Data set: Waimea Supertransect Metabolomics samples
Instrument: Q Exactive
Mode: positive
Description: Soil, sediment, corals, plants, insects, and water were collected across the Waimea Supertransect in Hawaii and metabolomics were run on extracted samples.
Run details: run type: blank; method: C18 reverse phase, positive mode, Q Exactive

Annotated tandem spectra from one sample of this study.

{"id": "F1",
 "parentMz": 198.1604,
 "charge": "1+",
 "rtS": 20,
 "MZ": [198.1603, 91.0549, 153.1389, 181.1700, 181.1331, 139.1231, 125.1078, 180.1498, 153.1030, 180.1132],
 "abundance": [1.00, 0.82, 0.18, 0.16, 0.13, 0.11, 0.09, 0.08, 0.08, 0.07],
 "annotation": ["precursor", "C7H7+", "C9H17N2+ (CH3NO lost)", "", "", "C8H15N2+ (C2H5NO lost)", "C7H13N2+ (C3H7NO lost)", "C10H18N3+ (H2O lost)", "C8H13N2O+ (C2H7N lost)", ""]}
Interpretation: Ion formula probably C10H20N3O+.

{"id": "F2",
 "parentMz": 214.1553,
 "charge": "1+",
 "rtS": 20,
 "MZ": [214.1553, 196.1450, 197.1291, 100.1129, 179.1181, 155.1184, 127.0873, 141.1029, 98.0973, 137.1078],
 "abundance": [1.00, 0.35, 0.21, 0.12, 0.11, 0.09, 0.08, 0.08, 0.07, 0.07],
 "annotation": ["precursor", "C10H18N3O+ (H2O lost)", "C10H17N2O2+ (NH3 lost)", "C6H14N+", "C10H15N2O+ (H2O + NH3 lost)", "C8H15N2O+ (C2H5NO lost)", "C6H11N2O+ (C4H9NO lost)", "C7H13N2O+ (C3H7NO lost)", "C6H12N+", "C8H13N2+ (C2H7NO2 lost)"]}
Interpretation: Ion formula C10H20N3O2+; adduct and structure open.

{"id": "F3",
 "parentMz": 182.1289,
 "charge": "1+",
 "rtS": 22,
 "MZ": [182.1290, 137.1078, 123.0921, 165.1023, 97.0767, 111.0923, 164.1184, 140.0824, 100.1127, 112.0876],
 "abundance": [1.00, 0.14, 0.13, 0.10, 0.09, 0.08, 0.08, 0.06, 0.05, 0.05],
 "annotation": ["precursor", "C8H13N2+ (CH3NO lost)", "C7H11N2+ (C2H5NO lost)", "C9H13N2O+ (NH3 lost)", "C5H9N2+ (C4H7NO lost)", "C6H11N2+ (C3H5NO lost)", "C9H14N3+ (H2O lost)", "C6H10N3O+ (C3H6 lost)", "C6H14N+ (C3H2N2O lost)", "C5H10N3+ (C4H6O lost)"]}
Interpretation: Ion formula C9H16N3O+; adduct and structure open.

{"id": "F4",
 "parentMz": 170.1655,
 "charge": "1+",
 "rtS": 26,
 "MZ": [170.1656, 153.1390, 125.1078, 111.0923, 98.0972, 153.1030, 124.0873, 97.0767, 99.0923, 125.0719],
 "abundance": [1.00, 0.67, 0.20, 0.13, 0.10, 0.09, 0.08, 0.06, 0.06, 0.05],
 "annotation": ["precursor", "C9H17N2+ (NH3 lost)", "C7H13N2+ (C2H7N lost)", "C6H11N2+ (C3H9N lost)", "C6H12N+ (C3H8N2 lost)", "", "", "C5H9N2+ (C4H11N lost)", "C5H11N2+ (C4H9N lost)", ""]}
Interpretation: Ion formula C9H20N3+; adduct and structure open.

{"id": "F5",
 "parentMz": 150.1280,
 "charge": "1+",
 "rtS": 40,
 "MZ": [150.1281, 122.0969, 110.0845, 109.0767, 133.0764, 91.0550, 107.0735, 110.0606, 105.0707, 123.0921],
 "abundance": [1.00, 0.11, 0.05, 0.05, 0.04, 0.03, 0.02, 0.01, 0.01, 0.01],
 "annotation": ["precursor", "C8H12N+ (C2H4 lost)", "", "", "", "C7H7+ (C3H9N lost)", "C7H9N+•", "", "C8H9+ (C2H7N lost)", ""]}
Interpretation: Ion formula C10H16N+; adduct and structure open.

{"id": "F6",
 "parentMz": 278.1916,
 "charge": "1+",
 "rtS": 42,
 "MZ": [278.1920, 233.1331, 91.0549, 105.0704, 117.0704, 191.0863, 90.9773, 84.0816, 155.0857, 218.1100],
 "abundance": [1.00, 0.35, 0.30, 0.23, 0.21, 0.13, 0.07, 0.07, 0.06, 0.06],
 "annotation": ["precursor", "C18H17+ (C2H7N lost)", "C7H7+", "C8H9+", "C9H9+", "C15H11+ (C5H13N lost)", "", "C5H10N+", "C12H11+", "C17H14+•"]}
Interpretation: Ion formula C20H24N+; adduct and structure open.

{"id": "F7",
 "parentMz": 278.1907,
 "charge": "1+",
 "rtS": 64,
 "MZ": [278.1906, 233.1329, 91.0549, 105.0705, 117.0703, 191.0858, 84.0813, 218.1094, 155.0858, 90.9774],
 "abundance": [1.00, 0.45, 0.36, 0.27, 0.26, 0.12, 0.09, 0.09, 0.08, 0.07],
 "annotation": ["precursor", "C18H17+ (C2H7N lost)", "C7H7+", "C8H9+", "C9H9+", "C15H11+ (C5H13N lost)", "C5H10N+", "C17H14+•", "C12H11+", ""]}
Interpretation: Ion formula C20H24N+; adduct and structure open. Class: Dibenzocycloheptenes.
